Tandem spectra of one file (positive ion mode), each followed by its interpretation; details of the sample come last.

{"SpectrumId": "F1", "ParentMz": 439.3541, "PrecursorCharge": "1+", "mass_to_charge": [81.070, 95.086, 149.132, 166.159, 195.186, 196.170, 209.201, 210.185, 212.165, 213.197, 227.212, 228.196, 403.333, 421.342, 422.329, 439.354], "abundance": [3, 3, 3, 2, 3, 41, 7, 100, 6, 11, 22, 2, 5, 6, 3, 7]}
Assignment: The ion is C25H47N2O4+. RT = 448 s.
Assigned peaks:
  439.354 C25H47N2O4+ (precursor)
  421.342 C25H45N2O3+ (H2O lost)
  403.333 C25H43N2O2+ (2 H2O lost)
  227.212 C13H27N2O+
  213.197 C12H25N2O+
  212.165 C12H22NO2+
  210.185 C13H24NO+
  209.201 C13H25N2+
  196.170 C12H22NO+

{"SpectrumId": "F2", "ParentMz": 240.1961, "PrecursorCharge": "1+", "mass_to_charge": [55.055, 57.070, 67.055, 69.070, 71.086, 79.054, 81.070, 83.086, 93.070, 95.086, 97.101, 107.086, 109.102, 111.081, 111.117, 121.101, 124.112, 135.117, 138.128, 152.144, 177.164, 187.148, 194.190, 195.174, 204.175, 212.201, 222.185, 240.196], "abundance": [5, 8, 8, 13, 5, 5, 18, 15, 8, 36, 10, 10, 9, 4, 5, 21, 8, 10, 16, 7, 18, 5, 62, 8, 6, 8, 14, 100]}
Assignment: The ion is C14H26NO2+. RT = 393 s.
Assigned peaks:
  240.196 C14H26NO2+ (precursor)
  222.185 C14H24NO+ (H2O lost)
  212.201 C13H26NO+ (CO lost)
  204.175 C14H22N+ (2 H2O lost)
  195.174 C13H23O+ (CH3NO lost)
  194.190 C13H24N+ (CH2O2 lost)
  187.148 C14H19+ (2 H2O + NH3 lost)
  177.164 C13H21+ (CH5NO2 lost)
  152.144 C10H18N+ (C4H8O2 lost)
  138.128 C9H16N+
  135.117 C10H15+
  124.112 C8H14N+
  121.101 C9H13+
  111.117 C8H15+
  111.081 C7H11O+
  109.102 C8H13+
  107.086 C8H11+
  97.101 C7H13+
  95.086 C7H11+
  93.070 C7H9+
  83.086 C6H11+
  81.070 C6H9+
  79.054 C6H7+
  71.086 C5H11+
  69.070 C5H9+
  67.055 C5H7+
  57.070 C4H9+
  55.055 C4H7+

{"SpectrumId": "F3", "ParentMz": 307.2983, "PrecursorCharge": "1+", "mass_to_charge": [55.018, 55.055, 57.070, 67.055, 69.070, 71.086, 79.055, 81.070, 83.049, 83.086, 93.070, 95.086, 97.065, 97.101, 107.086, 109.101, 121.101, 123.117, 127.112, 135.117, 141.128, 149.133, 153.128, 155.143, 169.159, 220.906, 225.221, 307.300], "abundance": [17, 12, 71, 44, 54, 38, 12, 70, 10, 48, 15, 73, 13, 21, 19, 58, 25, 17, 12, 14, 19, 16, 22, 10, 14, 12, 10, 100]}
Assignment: The ion is C21H39O+. RT = 591 s.
Assigned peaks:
  307.300 C21H39O+ (precursor)
  225.221 C15H29O+ (C6H10 lost)
  169.159 C11H21O+
  155.143 C10H19O+
  153.128 C10H17O+
  149.133 C11H17+
  141.128 C9H17O+
  135.117 C10H15+
  127.112 C8H15O+
  123.117 C9H15+
  121.101 C9H13+
  109.101 C8H13+
  107.086 C8H11+
  97.101 C7H13+
  97.065 C6H9O+
  95.086 C7H11+
  93.070 C7H9+
  83.086 C6H11+
  83.049 C5H7O+
  81.070 C6H9+
  79.055 C6H7+
  71.086 C5H11+
  69.070 C5H9+
  67.055 C5H7+
  57.070 C4H9+
  55.055 C4H7+
  55.018 C3H3O+

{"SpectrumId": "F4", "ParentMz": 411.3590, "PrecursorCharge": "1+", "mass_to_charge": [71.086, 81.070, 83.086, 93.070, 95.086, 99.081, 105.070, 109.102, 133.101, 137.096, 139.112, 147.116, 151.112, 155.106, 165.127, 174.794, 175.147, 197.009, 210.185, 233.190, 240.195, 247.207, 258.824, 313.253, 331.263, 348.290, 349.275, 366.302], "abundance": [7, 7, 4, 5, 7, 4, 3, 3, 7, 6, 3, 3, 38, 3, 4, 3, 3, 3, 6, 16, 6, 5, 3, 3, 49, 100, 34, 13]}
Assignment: The ion is C24H47N2O3+. Another ion of the same compound would help confirm this. RT = 551 s.
Assigned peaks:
  366.302 C22H40NO3+ (C2H7N lost)
  348.290 C22H38NO2+ (C2H9NO lost)
  210.185 C13H24NO+
  165.127 C11H17O+
  151.112 C10H15O+
  137.096 C9H13O+
  133.101 C10H13+
  95.086 C7H11+
  93.070 C7H9+
  81.070 C6H9+
  71.086 C5H11+

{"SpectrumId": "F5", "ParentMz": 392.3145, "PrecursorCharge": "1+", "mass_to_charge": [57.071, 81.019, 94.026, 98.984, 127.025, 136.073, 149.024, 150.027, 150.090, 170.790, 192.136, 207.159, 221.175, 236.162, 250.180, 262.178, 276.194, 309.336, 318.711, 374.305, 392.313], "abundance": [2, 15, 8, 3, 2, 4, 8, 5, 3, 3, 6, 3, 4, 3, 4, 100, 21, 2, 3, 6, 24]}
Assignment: No annotation. RT = 590 s

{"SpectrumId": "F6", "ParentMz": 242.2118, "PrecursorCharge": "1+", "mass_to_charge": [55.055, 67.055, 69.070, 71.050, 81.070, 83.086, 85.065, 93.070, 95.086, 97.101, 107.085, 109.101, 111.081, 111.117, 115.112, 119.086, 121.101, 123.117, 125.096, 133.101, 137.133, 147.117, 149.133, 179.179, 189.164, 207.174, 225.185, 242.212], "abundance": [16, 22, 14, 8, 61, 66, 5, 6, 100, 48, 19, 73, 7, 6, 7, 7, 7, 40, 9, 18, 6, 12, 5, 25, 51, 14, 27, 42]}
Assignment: The ion is C14H28NO2+. RT = 401 s.
Assigned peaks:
  242.212 C14H28NO2+ (precursor)
  225.185 C14H25O2+ (NH3 lost)
  207.174 C14H23O+ (H2O + NH3 lost)
  189.164 C14H21+ (2 H2O + NH3 lost)
  179.179 C13H23+ (CH5NO2 lost)
  149.133 C11H17+ (C3H11NO2 lost)
  147.117 C11H15+ (C3H13NO2 lost)
  137.133 C10H17+
  133.101 C10H13+
  125.096 C8H13O+
  123.117 C9H15+
  121.101 C9H13+
  119.086 C9H11+
  115.112 C7H15O+
  111.117 C8H15+
  111.081 C7H11O+
  109.101 C8H13+
  107.085 C8H11+
  97.101 C7H13+
  95.086 C7H11+
  93.070 C7H9+
  85.065 C5H9O+
  83.086 C6H11+
  81.070 C6H9+
  71.050 C4H7O+
  69.070 C5H9+
  67.055 C5H7+
  55.055 C4H7+

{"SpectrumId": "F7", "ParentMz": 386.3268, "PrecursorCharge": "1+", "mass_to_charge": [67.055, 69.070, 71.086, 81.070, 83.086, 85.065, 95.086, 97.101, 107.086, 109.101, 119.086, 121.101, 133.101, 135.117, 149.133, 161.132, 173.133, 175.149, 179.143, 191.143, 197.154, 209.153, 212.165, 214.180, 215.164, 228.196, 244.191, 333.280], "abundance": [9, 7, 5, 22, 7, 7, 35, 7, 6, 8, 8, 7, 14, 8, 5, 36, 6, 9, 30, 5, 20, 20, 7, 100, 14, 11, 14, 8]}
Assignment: The ion is C22H44NO4+. RT = 536 s.
Assigned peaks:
  333.280 C22H37O2+ (2 H2O + NH3 lost)
  244.191 C13H26NO3+
  228.196 C13H26NO2+
  215.164 C12H23O3+
  214.180 C12H24NO2+
  212.165 C12H22NO2+
  209.153 C13H21O2+
  197.154 C12H21O2+
  191.143 C13H19O+
  179.143 C12H19O+
  175.149 C13H19+
  173.133 C13H17+
  161.132 C12H17+
  149.133 C11H17+
  135.117 C10H15+
  133.101 C10H13+
  121.101 C9H13+
  119.086 C9H11+
  109.101 C8H13+
  107.086 C8H11+
  97.101 C7H13+
  95.086 C7H11+
  85.065 C5H9O+
  83.086 C6H11+
  81.070 C6H9+
  71.086 C5H11+
  69.070 C5H9+
  67.055 C5H7+

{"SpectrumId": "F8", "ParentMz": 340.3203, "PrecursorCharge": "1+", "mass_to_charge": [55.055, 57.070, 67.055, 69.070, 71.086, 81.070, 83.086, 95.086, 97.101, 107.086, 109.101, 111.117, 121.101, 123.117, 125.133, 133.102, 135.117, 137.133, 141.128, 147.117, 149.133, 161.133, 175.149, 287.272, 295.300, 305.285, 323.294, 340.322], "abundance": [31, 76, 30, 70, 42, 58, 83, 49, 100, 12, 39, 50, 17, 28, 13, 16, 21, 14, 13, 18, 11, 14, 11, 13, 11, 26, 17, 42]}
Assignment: The ion is C21H42NO2+. RT = 592 s.
Assigned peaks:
  340.322 C21H42NO2+ (precursor)
  323.294 C21H39O2+ (NH3 lost)
  305.285 C21H37O+ (H2O + NH3 lost)
  295.300 C20H39O+ (CH3NO lost)
  175.149 C13H19+
  161.133 C12H17+
  149.133 C11H17+
  147.117 C11H15+
  141.128 C9H17O+
  137.133 C10H17+
  135.117 C10H15+
  133.102 C10H13+
  125.133 C9H17+
  123.117 C9H15+
  121.101 C9H13+
  111.117 C8H15+
  109.101 C8H13+
  107.086 C8H11+
  97.101 C7H13+
  95.086 C7H11+
  83.086 C6H11+
  81.070 C6H9+
  71.086 C5H11+
  69.070 C5H9+
  67.055 C5H7+
  57.070 C4H9+
  55.055 C4H7+

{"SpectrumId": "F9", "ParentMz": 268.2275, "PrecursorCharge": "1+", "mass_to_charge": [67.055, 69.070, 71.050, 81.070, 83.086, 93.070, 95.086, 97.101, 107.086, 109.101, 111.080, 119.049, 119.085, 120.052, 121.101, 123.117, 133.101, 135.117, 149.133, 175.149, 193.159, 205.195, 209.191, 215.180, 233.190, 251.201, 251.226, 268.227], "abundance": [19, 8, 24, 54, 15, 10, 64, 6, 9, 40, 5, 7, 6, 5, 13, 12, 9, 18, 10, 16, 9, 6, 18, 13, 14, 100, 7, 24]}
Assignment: The ion is C16H30NO2+. RT = 449 s.
Assigned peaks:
  268.227 C16H30NO2+ (precursor)
  251.201 C16H27O2+ (NH3 lost)
  233.190 C16H25O+ (H2O + NH3 lost)
  215.180 C16H23+ (2 H2O + NH3 lost)
  209.191 C14H25O+ (C2H5NO lost)
  205.195 C15H25+ (CH5NO2 lost)
  193.159 C13H21O+ (C3H9NO lost)
  175.149 C13H19+ (C3H11NO2 lost)
  149.133 C11H17+
  135.117 C10H15+
  133.101 C10H13+
  123.117 C9H15+
  121.101 C9H13+
  119.085 C9H11+
  119.049 C8H7O+
  111.080 C7H11O+
  109.101 C8H13+
  107.086 C8H11+
  97.101 C7H13+
  95.086 C7H11+
  93.070 C7H9+
  83.086 C6H11+
  81.070 C6H9+
  71.050 C4H7O+
  69.070 C5H9+
  67.055 C5H7+

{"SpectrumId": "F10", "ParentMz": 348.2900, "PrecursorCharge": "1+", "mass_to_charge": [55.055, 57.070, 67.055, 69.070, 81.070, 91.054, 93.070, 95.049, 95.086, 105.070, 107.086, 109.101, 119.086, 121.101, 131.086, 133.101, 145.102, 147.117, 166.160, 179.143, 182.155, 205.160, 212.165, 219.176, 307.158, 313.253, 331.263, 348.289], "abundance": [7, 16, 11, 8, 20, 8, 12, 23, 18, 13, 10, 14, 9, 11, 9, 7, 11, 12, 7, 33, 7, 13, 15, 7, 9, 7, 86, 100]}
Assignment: The ion is C22H38NO2+. RT = 560 s.
Assigned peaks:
  348.289 C22H38NO2+ (precursor)
  331.263 C22H35O2+ (NH3 lost)
  313.253 C22H33O+ (H2O + NH3 lost)
  212.165 C12H22NO2+
  205.160 C14H21O+
  182.155 C11H20NO+
  179.143 C12H19O+
  166.160 C11H20N+
  147.117 C11H15+
  145.102 C11H13+
  133.101 C10H13+
  131.086 C10H11+
  121.101 C9H13+
  119.086 C9H11+
  109.101 C8H13+
  107.086 C8H11+
  105.070 C8H9+
  95.086 C7H11+
  95.049 C6H7O+
  93.070 C7H9+
  91.054 C7H7+
  81.070 C6H9+
  69.070 C5H9+
  67.055 C5H7+
  57.070 C4H9+
  55.055 C4H7+

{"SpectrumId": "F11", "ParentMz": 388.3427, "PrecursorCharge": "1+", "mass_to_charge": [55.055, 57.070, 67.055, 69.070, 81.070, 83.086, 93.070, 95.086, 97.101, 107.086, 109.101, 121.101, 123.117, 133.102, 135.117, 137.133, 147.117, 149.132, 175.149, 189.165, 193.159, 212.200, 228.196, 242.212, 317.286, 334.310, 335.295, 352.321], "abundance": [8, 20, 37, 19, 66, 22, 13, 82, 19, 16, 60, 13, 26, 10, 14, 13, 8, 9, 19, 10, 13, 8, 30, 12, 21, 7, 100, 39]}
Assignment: The ion is C22H46NO4+. Likely class: Fatty Acyls. RT = 495 s.
Assigned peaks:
  352.321 C22H42NO2+ (2 H2O lost)
  335.295 C22H39O2+ (2 H2O + NH3 lost)
  334.310 C22H40NO+ (3 H2O lost)
  242.212 C14H28NO2+
  228.196 C13H26NO2+
  212.200 C13H26NO+
  193.159 C13H21O+
  189.165 C14H21+
  175.149 C13H19+
  149.132 C11H17+
  147.117 C11H15+
  137.133 C10H17+
  135.117 C10H15+
  133.102 C10H13+
  123.117 C9H15+
  121.101 C9H13+
  109.101 C8H13+
  107.086 C8H11+
  97.101 C7H13+
  95.086 C7H11+
  93.070 C7H9+
  83.086 C6H11+
  81.070 C6H9+
  69.070 C5H9+
  67.055 C5H7+
  57.070 C4H9+
  55.055 C4H7+

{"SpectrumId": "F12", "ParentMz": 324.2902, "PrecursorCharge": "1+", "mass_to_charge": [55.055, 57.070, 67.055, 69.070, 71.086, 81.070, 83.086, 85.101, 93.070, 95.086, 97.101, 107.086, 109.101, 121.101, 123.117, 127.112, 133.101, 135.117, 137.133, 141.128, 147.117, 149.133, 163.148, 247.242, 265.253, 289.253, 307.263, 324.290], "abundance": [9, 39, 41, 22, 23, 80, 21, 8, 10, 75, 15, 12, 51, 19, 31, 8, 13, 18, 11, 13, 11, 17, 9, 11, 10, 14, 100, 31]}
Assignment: The ion is C20H38NO2+. RT = 570 s.
Assigned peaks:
  324.290 C20H38NO2+ (precursor)
  307.263 C20H35O2+ (NH3 lost)
  289.253 C20H33O+ (H2O + NH3 lost)
  265.253 C18H33O+ (C2H5NO lost)
  247.242 C18H31+ (C2H7NO2 lost)
  163.148 C12H19+
  149.133 C11H17+
  147.117 C11H15+
  141.128 C9H17O+
  137.133 C10H17+
  135.117 C10H15+
  133.101 C10H13+
  127.112 C8H15O+
  123.117 C9H15+
  121.101 C9H13+
  109.101 C8H13+
  107.086 C8H11+
  97.101 C7H13+
  95.086 C7H11+
  93.070 C7H9+
  85.101 C6H13+
  83.086 C6H11+
  81.070 C6H9+
  71.086 C5H11+
  69.070 C5H9+
  67.055 C5H7+
  57.070 C4H9+
  55.055 C4H7+

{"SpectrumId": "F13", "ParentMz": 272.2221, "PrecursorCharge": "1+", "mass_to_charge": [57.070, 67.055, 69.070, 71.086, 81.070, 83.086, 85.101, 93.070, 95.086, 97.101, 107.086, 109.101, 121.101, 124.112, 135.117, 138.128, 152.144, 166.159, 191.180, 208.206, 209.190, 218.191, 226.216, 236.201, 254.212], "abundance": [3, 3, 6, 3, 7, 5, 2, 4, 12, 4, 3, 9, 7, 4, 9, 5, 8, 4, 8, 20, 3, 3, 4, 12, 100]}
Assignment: Likely formula C15H29NO3 ([M+H]+, ion C15H30NO3+). RT = 426 s.
Structure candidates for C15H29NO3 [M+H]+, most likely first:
  15-amino-15-oxopentadecanoic acid, NC(=O)CCCCCCCCCCCCCC(=O)O (in silico): 16%
  something else: 84%
Assigned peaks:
  254.212 C15H28NO2+ (H2O lost)
  236.201 C15H26NO+ (2 H2O lost)
  208.206 C14H26N+ (CH2O2 + H2O lost)
  191.180 C14H23+ (CH7NO3 lost)
  152.144 C10H18N+
  138.128 C9H16N+
  135.117 C10H15+
  121.101 C9H13+
  109.101 C8H13+
  95.086 C7H11+
  83.086 C6H11+
  81.070 C6H9+
  69.070 C5H9+

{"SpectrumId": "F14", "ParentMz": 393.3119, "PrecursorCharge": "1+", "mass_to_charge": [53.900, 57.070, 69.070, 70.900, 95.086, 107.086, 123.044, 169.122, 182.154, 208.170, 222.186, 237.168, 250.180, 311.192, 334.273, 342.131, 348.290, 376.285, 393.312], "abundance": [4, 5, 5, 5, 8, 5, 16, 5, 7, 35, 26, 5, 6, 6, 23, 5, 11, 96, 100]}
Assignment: The ion is C23H41N2O3+. RT = 545 s.
Assigned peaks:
  393.312 C23H41N2O3+ (precursor)
  376.285 C23H38NO3+ (NH3 lost)
  348.290 C22H38NO2+ (CH3NO lost)
  250.180 C15H24NO2+
  222.186 C14H24NO+
  208.170 C13H22NO+
  182.154 C11H20NO+
  169.122 C10H17O2+
  123.044 C7H7O2+
  107.086 C8H11+
  95.086 C7H11+
  69.070 C5H9+
  57.070 C4H9+

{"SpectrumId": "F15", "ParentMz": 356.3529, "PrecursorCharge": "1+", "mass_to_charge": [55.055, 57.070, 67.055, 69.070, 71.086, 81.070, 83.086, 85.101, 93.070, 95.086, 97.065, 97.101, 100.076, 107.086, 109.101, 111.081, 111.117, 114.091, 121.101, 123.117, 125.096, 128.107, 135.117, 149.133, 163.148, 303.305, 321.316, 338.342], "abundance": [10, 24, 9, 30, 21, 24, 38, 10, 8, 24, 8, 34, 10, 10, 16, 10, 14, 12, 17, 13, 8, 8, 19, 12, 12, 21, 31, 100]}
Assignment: Likely formula C22H45NO2 ([M+H]+, ion C22H46NO2+). Likely class: Fatty Acyls. RT = 596 s.
Assigned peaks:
  338.342 C22H44NO+ (H2O lost)
  321.316 C22H41O+ (H2O + NH3 lost)
  303.305 C22H39+ (2 H2O + NH3 lost)
  163.148 C12H19+
  149.133 C11H17+
  135.117 C10H15+
  128.107 C7H14NO+
  125.096 C8H13O+
  123.117 C9H15+
  121.101 C9H13+
  114.091 C6H12NO+
  111.117 C8H15+
  111.081 C7H11O+
  109.101 C8H13+
  107.086 C8H11+
  100.076 C5H10NO+
  97.101 C7H13+
  97.065 C6H9O+
  95.086 C7H11+
  93.070 C7H9+
  85.101 C6H13+
  83.086 C6H11+
  81.070 C6H9+
  71.086 C5H11+
  69.070 C5H9+
  67.055 C5H7+
  57.070 C4H9+
  55.055 C4H7+

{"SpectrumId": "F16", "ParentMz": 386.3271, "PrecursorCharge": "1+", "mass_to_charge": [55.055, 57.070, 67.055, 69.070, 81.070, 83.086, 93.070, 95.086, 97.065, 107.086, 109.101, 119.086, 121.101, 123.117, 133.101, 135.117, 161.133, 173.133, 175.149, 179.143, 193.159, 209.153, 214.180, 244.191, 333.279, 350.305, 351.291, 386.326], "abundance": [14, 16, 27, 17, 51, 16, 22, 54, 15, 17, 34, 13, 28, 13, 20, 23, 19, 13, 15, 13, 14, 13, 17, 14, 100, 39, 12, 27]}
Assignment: Best ion formula, uncertain: C22H44NO4+. RT = 501 s.
Assigned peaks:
  386.326 C22H44NO4+ (precursor)
  351.291 C22H39O3+ (H2O + NH3 lost)
  350.305 C22H40NO2+ (2 H2O lost)
  333.279 C22H37O2+ (2 H2O + NH3 lost)
  244.191 C13H26NO3+
  214.180 C12H24NO2+
  209.153 C13H21O2+
  193.159 C13H21O+
  179.143 C12H19O+
  175.149 C13H19+
  173.133 C13H17+
  161.133 C12H17+
  135.117 C10H15+
  133.101 C10H13+
  123.117 C9H15+
  121.101 C9H13+
  119.086 C9H11+
  109.101 C8H13+
  107.086 C8H11+
  97.065 C6H9O+
  95.086 C7H11+
  93.070 C7H9+
  83.086 C6H11+
  81.070 C6H9+
  69.070 C5H9+
  67.055 C5H7+
  57.070 C4H9+
  55.055 C4H7+

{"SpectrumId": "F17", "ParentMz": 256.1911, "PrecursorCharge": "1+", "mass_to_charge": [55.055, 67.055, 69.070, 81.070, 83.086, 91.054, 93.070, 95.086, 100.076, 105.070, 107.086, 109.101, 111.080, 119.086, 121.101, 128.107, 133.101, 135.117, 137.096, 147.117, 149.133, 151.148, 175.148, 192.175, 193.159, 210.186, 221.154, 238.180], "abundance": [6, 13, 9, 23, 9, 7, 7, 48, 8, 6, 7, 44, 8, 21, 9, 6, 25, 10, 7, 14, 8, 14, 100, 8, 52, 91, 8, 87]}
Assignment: Likely formula C14H25NO3 ([M+H]+, ion C14H26NO3+). RT = 382 s.
Assigned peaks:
  238.180 C14H24NO2+ (H2O lost)
  221.154 C14H21O2+ (H2O + NH3 lost)
  210.186 C13H24NO+ (CH2O2 lost)
  193.159 C13H21O+ (CH5NO2 lost)
  192.175 C13H22N+ (CH2O2 + H2O lost)
  175.148 C13H19+ (CH7NO3 lost)
  151.148 C11H19+
  149.133 C11H17+
  147.117 C11H15+
  137.096 C9H13O+
  135.117 C10H15+
  133.101 C10H13+
  128.107 C7H14NO+
  121.101 C9H13+
  119.086 C9H11+
  111.080 C7H11O+
  109.101 C8H13+
  107.086 C8H11+
  105.070 C8H9+
  100.076 C5H10NO+
  95.086 C7H11+
  93.070 C7H9+
  91.054 C7H7+
  83.086 C6H11+
  81.070 C6H9+
  69.070 C5H9+
  67.055 C5H7+
  55.055 C4H7+

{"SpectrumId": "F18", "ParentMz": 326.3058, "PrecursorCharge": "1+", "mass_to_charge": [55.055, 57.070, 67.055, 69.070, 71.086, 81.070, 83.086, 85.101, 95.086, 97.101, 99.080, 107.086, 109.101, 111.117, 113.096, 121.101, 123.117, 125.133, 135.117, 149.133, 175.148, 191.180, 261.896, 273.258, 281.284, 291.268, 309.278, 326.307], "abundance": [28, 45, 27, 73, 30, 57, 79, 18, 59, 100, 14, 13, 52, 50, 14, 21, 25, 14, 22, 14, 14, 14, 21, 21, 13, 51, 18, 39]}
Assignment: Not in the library, but it fragments like FA 18:1 amide offset by +44.0262 = +C2H4O. Ion C20H40NO2+, neutral C20H39NO2. The formula is firmer than the structure. RT = 578 s.
Assigned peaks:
  326.307 C20H40NO2+ (precursor)
  309.278 C20H37O2+ (NH3 lost)
  291.268 C20H35O+ (H2O + NH3 lost)
  149.133 C11H17+
  135.117 C10H15+
  125.133 C9H17+
  123.117 C9H15+
  121.101 C9H13+
  113.096 C7H13O+
  111.117 C8H15+
  109.101 C8H13+
  107.086 C8H11+
  99.080 C6H11O+
  97.101 C7H13+
  95.086 C7H11+
  85.101 C6H13+
  83.086 C6H11+
  81.070 C6H9+
  71.086 C5H11+
  69.070 C5H9+
  67.055 C5H7+
  57.070 C4H9+
  55.055 C4H7+

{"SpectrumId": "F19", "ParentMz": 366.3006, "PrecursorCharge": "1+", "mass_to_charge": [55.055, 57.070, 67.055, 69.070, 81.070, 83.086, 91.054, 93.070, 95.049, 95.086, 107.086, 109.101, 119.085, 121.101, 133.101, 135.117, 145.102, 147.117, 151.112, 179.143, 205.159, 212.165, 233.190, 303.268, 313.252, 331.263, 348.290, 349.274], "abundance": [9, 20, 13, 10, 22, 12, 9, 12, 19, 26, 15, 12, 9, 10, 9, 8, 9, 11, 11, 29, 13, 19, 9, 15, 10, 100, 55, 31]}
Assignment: The ion is C22H40NO3+. RT = 556 s.
Assigned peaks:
  349.274 C22H37O3+ (NH3 lost)
  348.290 C22H38NO2+ (H2O lost)
  331.263 C22H35O2+ (H2O + NH3 lost)
  303.268 C21H35O+ (CH5NO2 lost)
  233.190 C16H25O+
  212.165 C12H22NO2+
  205.159 C14H21O+
  179.143 C12H19O+
  151.112 C10H15O+
  147.117 C11H15+
  145.102 C11H13+
  135.117 C10H15+
  133.101 C10H13+
  121.101 C9H13+
  119.085 C9H11+
  109.101 C8H13+
  107.086 C8H11+
  95.086 C7H11+
  95.049 C6H7O+
  93.070 C7H9+
  91.054 C7H7+
  83.086 C6H11+
  81.070 C6H9+
  69.070 C5H9+
  67.055 C5H7+
  57.070 C4H9+
  55.055 C4H7+

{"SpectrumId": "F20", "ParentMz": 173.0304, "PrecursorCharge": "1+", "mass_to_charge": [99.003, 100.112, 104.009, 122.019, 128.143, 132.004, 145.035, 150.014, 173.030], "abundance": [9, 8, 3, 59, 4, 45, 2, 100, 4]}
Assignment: Not annotated. RT = 519 s

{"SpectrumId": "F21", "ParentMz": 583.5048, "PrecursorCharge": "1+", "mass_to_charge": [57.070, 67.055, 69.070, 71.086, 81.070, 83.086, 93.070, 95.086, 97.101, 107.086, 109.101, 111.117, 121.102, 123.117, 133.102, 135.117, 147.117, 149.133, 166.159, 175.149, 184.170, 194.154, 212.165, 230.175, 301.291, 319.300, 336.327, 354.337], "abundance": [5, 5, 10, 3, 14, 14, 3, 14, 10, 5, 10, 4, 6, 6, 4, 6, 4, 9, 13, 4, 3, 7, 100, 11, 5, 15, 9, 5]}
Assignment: C34H67N2O5+ fits the precursor and fragments; [M+H]+ of C34H66N2O5. Structure not assigned. RT = 595 s.
Assigned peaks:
  354.337 C22H44NO2+
  336.327 C22H42NO+
  319.300 C22H39O+
  301.291 C22H37+
  230.175 C12H24NO3+
  212.165 C12H22NO2+
  194.154 C12H20NO+
  166.159 C11H20N+
  149.133 C11H17+
  135.117 C10H15+
  123.117 C9H15+
  121.102 C9H13+
  111.117 C8H15+
  109.101 C8H13+
  107.086 C8H11+
  97.101 C7H13+
  95.086 C7H11+
  83.086 C6H11+
  81.070 C6H9+
  69.070 C5H9+
  67.055 C5H7+
  57.070 C4H9+

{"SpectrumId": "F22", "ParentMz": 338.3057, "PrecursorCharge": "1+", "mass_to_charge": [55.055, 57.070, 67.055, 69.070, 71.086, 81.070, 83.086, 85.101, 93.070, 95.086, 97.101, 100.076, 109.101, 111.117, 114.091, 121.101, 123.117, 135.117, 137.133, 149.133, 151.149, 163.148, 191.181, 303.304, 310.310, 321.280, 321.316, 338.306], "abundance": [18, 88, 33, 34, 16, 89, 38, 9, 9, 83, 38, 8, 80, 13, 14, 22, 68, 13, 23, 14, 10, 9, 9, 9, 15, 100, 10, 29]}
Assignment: The ion is C21H40NO2+. RT = 573 s.
Assigned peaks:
  338.306 C21H40NO2+ (precursor)
  321.280 C21H37O2+ (NH3 lost)
  310.310 C20H40NO+ (CO lost)
  191.181 C14H23+
  163.148 C12H19+
  151.149 C11H19+
  149.133 C11H17+
  137.133 C10H17+
  135.117 C10H15+
  123.117 C9H15+
  121.101 C9H13+
  111.117 C8H15+
  109.101 C8H13+
  97.101 C7H13+
  95.086 C7H11+
  93.070 C7H9+
  85.101 C6H13+
  83.086 C6H11+
  81.070 C6H9+
  71.086 C5H11+
  69.070 C5H9+
  67.055 C5H7+
  57.070 C4H9+
  55.055 C4H7+

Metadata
Organism or sample type: Mus musculus
Instrument: Q Exactive
Preparation in this study: Microflow LC on a Q Exactive.
Study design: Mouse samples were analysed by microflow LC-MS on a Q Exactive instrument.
Sample metadata: method: microflow LC, Q Exactive
Project: 07192021 samples QE data
Tags: mouse
Accession: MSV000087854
